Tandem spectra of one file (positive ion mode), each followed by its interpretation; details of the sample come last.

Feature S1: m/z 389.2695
strong (>30%): 353.2484 [C24H33O2+ (loss of 2 H2O)] 145.1021 [C11H13+] 157.1020 [C12H13+] 197.1329 [C15H17+] 159.1180 [C12H15+] 371.2584 [C24H35O3+ (loss of H2O)] 211.1481 [C16H19+] 335.2386 [C24H31O+ (loss of 3 H2O)] 354.2497
medium (5-30%): 225.1644 [C17H21+] 131.0861 [C10H11+] 95.0870 [C7H11+] 147.1178 [C11H15+] 133.1020 [C10H13+] 171.1178 [C13H15+] 185.1320 228.0482 105.0705 [C8H9+]
Interpretation: The ion is C24H37O4+. (p = 1.00). Retention 264 s.

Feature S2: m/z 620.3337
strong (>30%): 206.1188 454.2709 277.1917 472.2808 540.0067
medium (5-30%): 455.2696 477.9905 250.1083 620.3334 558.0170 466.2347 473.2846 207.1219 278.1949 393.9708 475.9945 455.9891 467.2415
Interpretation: No annotation. Retention 262 s.

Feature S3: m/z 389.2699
strong (>30%): 353.2487 [C24H33O2+ (loss of 2 H2O)] 270.1991 [C19H26O+•] 211.1489 [C16H19+] 371.2574 253.1948 95.0864 [C7H11+] 252.1889 [C19H24+•] 335.2405 [C24H31O+ (loss of 3 H2O)] 199.1508 157.1026 [C12H13+] 147.1170 [C11H15+] 237.1655 159.1180 [C12H15+] 131.0865 [C10H11+] 145.1022 [C11H13+]
medium (5-30%): 173.1322 171.1181 [C13H15+] 197.1328 [C15H17+]
Interpretation: The ion is C24H37O4+. (p = 1.00). Retention 274 s.

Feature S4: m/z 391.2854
strong (>30%): 355.2636 [C24H35O2+ (loss of 2 H2O)] 159.1175 [C12H15+] 161.1332 [C12H17+] 147.1175 [C11H15+]
medium (5-30%): 135.1177 [C10H15+] 356.2672 173.1331 [C13H17+] 133.1020 [C10H13+] 145.1019 [C11H13+] 199.1492 [C15H19+] 213.1644 [C16H21+] 337.2534 [C24H33O+ (loss of 3 H2O)] 149.1335 [C11H17+] 185.1330 [C14H17+] 119.0864 [C9H11+] 177.1280 [C12H17O+] 121.1022 [C9H13+] 175.1487 [C13H19+]
Interpretation: Likely formula C24H38O4 ([M+H]+, ion C24H39O4+). (p = 0.81). Retention 295 s.
Possible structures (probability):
- CC(CCC(=O)O)C1CCC2C3CC(=O)C4CC(O)CCC4(C)C3CCC12C as [M+H]+: 0.16
- 3beta,7beta-Dihydroxychol-5-en-24-oic Acid, CC(CCC(=O)O)C1CCC2C3C(O)C=C4CC(O)CCC4(C)C3CCC12C as [M+H]+: 0.06
- Muricholic acid, CC(CCC(=O)O)C1CCC2C3C(O)C(O)C4CC(O)CCC4(C)C3CCC12C as [M+H-H2O]+: 0.04
- 12alpha-hydroxy-3-oxo-5beta-cholan-24-oate, CC(CCC(=O)O)C1CCC2C3CCC4CC(=O)CCC4(C)C3CC(O)C12C as [M+H]+: 0.04
- not listed: 0.70

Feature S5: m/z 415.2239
strong (>30%): 220.1342 [C13H18NO2+] 250.1450 [C14H20NO3+] 137.0609 [C8H9O2+] 237.1608 [C13H21N2O2+] 267.1706 [C14H23N2O3+] 149.0602 [C9H9O2+]
medium (5-30%): 221.1382 377.2441 413.2608 395.2553 121.0662 [C8H9O+] 159.0922 [C10H11N2+] 251.1500 72.0818 [C4H10N+] 179.0720 [C10H11O3+] 415.2233 [C23H31N2O5+ (precursor)] 359.2313 150.0636
Interpretation: Likely formula C23H30N2O5 ([M+H]+, ion C23H31N2O5+). (p = 0.94). Retention 235 s.
Possible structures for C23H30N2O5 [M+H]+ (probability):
- COc1cc(CCC(=O)NCCCCNC(=O)CCc2ccc(O)cc2)ccc1O (in silico): 0.20
- not listed: 0.80

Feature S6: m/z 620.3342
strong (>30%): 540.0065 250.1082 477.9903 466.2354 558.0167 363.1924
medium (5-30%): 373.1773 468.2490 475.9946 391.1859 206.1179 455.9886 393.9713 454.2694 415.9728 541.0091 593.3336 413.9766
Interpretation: Unassigned. Retention 263 s.

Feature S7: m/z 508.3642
strong (>30%): 100.0766 [C5H10NO+]
medium (5-30%): 118.0868 [C5H12NO2+] 472.3421 337.2541 490.3521 454.3320 473.3457 101.0606 [C5H9O2+] 101.0793 355.2649 319.2431 161.1331 [C12H17+] 200.1295 [C10H18NO3+]
weak (<5%): 159.1178 [C12H15+] 491.3542 455.3340 147.1175 338.2563
Interpretation: Likely formula C29H49NO6 ([M+H]+, ion C29H50NO6+). (p = 0.94). Retention 290 s.

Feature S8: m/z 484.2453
strong (>30%): 359.1609 [C19H23N2O5+] 331.1663 [C18H23N2O4+]
medium (5-30%): 360.1638 180.1027 [C10H14NO2+] 271.1451 [C16H19N2O2+] 166.0870 [C9H12NO2+] 152.0717 [C8H10NO2+] 332.1690 299.1404 [C17H19N2O3+]
weak (<5%): 194.0818 [C10H12NO3+] 341.1498 313.1551 361.1672 371.2578 164.0714 272.1489
Interpretation: The ion is C26H34N3O6+. (p = 0.98). Retention 275 s.

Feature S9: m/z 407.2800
strong (>30%): 371.2584 [C24H35O3+ (loss of 2 H2O)]
medium (5-30%): 372.2624 213.1646 [C16H21+] 254.2032 [C19H26+•] 261.1495 [C16H21O3+] 145.1021 [C11H13+] 159.1173 [C12H15+] 171.1178 [C13H15+] 227.1805 [C17H23+] 239.1803 199.1492 [C15H19+] 173.1326 [C13H17+] 147.1169 [C11H15+] 133.1020 [C10H13+] 289.1805 [C18H25O3+] 353.2469 185.1330 [C14H17+] 155.0712
Interpretation: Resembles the [M+H-H2O]+ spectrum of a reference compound (CC(CCC(=O)O)C1CCC2(O)C3C(O)CC4CC(O)CCC4(C)C3CCC12C, m/z 391.2843); the precursor differs by +O. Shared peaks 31, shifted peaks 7. That gives C24H39O5+. Likely change: an extra oxygen (hydroxylated or oxidized form). The link is tentative. Retention 281 s.

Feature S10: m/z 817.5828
strong (>30%): 355.2640 [C24H35O2+] 373.2743 [C24H37O3+]
medium (5-30%): 356.2673 374.2778 337.2536 [C24H33O+] 159.1176 [C12H15+]
weak (<5%): 357.2704 391.2849 338.2571 161.1334 319.2429 343.2643 313.2169 371.2598 375.2809
Interpretation: The ion is C48H81O10+. Likely class: Steroids and steroid derivatives. (p = 1.00). Retention 295 s.
Possible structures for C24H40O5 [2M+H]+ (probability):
- cholic acid, CC(CCC(=O)O)C1CCC2C3C(O)CC4CC(O)CCC4(C)C3CC(O)C12C: 0.30
- not listed: 0.70

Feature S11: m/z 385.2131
strong (>30%): 220.1338 [C13H18NO2+] 149.0605 [C9H9O2+] 237.1605 [C13H21N2O2+]
medium (5-30%): 121.0656 [C8H9O+] 221.1375 72.0816 [C4H10N+] 238.1638 107.0500 [C7H7O+]
weak (<5%): 150.0638 385.2125 [C22H29N2O4+ (precursor)] 122.0688
Interpretation: The ion is C22H29N2O4+. (p = 0.99). Retention 238 s.

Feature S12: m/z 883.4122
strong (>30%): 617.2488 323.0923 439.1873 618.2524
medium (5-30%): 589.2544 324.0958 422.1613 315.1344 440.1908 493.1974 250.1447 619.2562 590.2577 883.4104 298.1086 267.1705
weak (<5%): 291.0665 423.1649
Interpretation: Not annotated. Retention 266 s.

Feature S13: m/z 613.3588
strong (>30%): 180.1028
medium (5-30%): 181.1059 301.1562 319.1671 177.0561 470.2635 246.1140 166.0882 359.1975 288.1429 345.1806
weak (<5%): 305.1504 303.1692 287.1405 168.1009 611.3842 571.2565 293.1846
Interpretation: Unassigned. Retention 291 s.

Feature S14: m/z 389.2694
strong (>30%): 353.2480 [C24H33O2+ (loss of 2 H2O)] 371.2579
medium (5-30%): 159.1172 [C12H15+] 157.1016 [C12H13+] 145.1021 [C11H13+] 197.1331 [C15H17+] 211.1486 [C16H19+] 354.2515 335.2379 [C24H31O+ (loss of 3 H2O)] 225.1649 [C17H21+] 183.1179 [C14H15+] 171.1182 [C13H15+] 185.1326 [C14H17+] 169.1027 [C13H13+] 133.1020 [C10H13+] 143.0862 [C11H11+] 131.0862 [C10H11+] 199.1497 [C15H19+]
Interpretation: Putatively 3alpha,6beta,7beta,12alpha-Tetrahydroxy-5beta-cholan-24-oic Acid (C24H40O6, [M+H-2H2O]+): CC(CCC(=O)O)C1CCC2C3C(O)C(O)C4CC(O)CCC4(C)C3CC(O)C12C Ambiguous: 1beta-Hydroxycholic acid (CC(CCC(=O)O)C1CCC2C3C(O)CC4CC(O)CC(O)C4(C)C3CC(O)C12C) fits too. Retention 263 s.

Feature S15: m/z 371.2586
strong (>30%): 353.2480 [C24H33O2+ (loss of H2O)] 145.1017 [C11H13+]
medium (5-30%): 371.2588 [C24H35O3+ (precursor)] 159.1182 [C12H15+] 211.1484 [C16H19+] 197.1337 [C15H17+] 157.1018 [C12H13+] 143.0868 [C11H11+] 225.1651 [C17H21+] 171.1176 [C13H15+] 354.2517 169.1024 [C13H13+] 183.1167 185.1322 147.1174 [C11H15+] 223.1482 [C17H19+] 173.1335 [C13H17+] 119.0866 [C9H11+]
Interpretation: The ion is C24H35O3+. Likely class: Steroids and steroid derivatives. (p = 1.00). Retention 263 s.

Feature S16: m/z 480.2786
strong (>30%): 126.0229 [C2H8NO3S+] 462.2679 [C26H40NO4S+ (loss of H2O)] 156.0789 378.1536 [C20H26O5S+•] 337.2531 [C24H33O+] 243.0891 [C14H13NO3+•] 227.1431 [C16H19O+] 110.0725 208.0642 [C7H14NO4S+] 319.2429 [C24H31+] 187.1481 [C14H19+] 180.1036 [C10H14NO2+] 120.0821 [C8H10N+] 229.1603 [C16H21O+] 119.0875 147.1146 159.1182 [C12H15+] 199.1483 [C15H19+]
Interpretation: The ion is C26H42NO5S+. (p = 1.00). Retention 247 s.

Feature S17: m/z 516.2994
strong (>30%): 126.0227 [C2H8NO3S+] 337.2534 [C24H33O+]
medium (5-30%): 462.2681 [C26H40NO4S+ (loss of 3 H2O)] 355.2641 [C24H35O2+] 159.1178 [C12H15+] 319.2425 [C24H31+] 480.2772 161.1331 [C12H17+] 338.2568 208.0645 [C7H14NO4S+] 199.1495 [C15H19+] 463.2709 213.1651 [C16H21+] 173.1334 [C13H17+] 147.1178 [C11H15+] 356.2669 185.1321 177.1289 [C12H17O+]
Interpretation: Likely formula C26H45NO7S ([M+H]+, ion C26H46NO7S+). (p = 0.98). Retention 253 s.
Possible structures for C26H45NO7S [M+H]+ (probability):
- taurohyocholic acid, CC(CCC(=O)NCCS(=O)(=O)O)C1CCC2C3C(O)C(O)C4CC(O)CCC4(C)C3CCC12C: 0.30
- CC(CCC(=O)NCCS(=O)(=O)O)C1CCC2C3(O)CCC4CC(O)CCC4(C)C3CC(O)C12C: 0.05
- CC(CCC(=O)NCCS(=O)(=O)O)C1CCC2C3CC(O)C4CC(O)CCC4(C)C3CC(O)C12C: 0.03
- not listed: 0.62

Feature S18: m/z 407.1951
strong (>30%): 407.1956 136.0761 [C8H10NO+]
medium (5-30%): 169.1348 [C9H17N2O+] 405.2303 213.1611 [C11H21N2O2+] 265.1204 293.1143 229.1549 [C11H21N2O3+] 86.0979 110.0719 120.0816 [C8H10N+] 112.1124 [C7H14N+] 207.0663 [C11H11O4+] 180.1046 116.0714 [C5H10NO2+] 183.1181 [C14H15+] 131.0858 [C10H11+] 161.1342 [C12H17+]
Interpretation: Likely formula C22H28N2O4 ([M+Na]+, ion C22H28N2NaO4+). This ion alone may not settle the call. (p = 0.92). Retention 239 s.

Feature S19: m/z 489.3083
strong (>30%): 233.1658 [C14H21N2O+] 120.0815 [C8H10N+] 261.1606 [C15H21N2O2+]
medium (5-30%): 86.0975 [C5H12N+] 229.1554 [C11H21N2O3+] 116.0712 [C5H10NO2+] 180.1027 [C10H14NO2+] 234.1686 262.1639 345.1448 [C18H21N2O5+] 121.0852
weak (<5%): 487.3471 303.1708 203.0358 199.1823 184.0739 221.0431 181.1067
Interpretation: Likely formula C26H40N4O5 ([M+H]+, ion C26H41N4O5+). (p = 0.98). Retention 240 s.

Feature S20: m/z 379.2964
strong (>30%): 344.2591 [C22H34NO2+ (loss of H2O + NH3)] 361.2853 [C22H37N2O2+ (loss of H2O)] 147.0811 [C10H11O+] 163.0759 [C10H11O2+] 175.0758 [C11H11O2+] 273.1858 245.1905 [C17H25O+]
medium (5-30%): 175.1122 [C12H15O+] 151.0760 [C9H11O2+] 255.1752 345.2621 161.0967 [C11H13O+] 203.1071 [C13H15O2+] 171.1176 [C13H15+] 362.2877 227.1794 157.1019 [C12H13+] 185.0966 [C13H13O+]
Interpretation: Tentative composition C22H39N2O3+. (p = 0.54). Retention 297 s.

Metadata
Organism or sample type: Mus musculus
Instrument: maXis
Preparation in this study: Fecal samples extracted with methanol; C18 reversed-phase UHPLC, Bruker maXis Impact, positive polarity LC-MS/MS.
Sample metadata: extract: methanol; method: C18 RP-UHPLC, positive mode, maXis Impact; material: feces
Project: SEED Mouse Fecal
Keywords: mouse, fecal, SEED
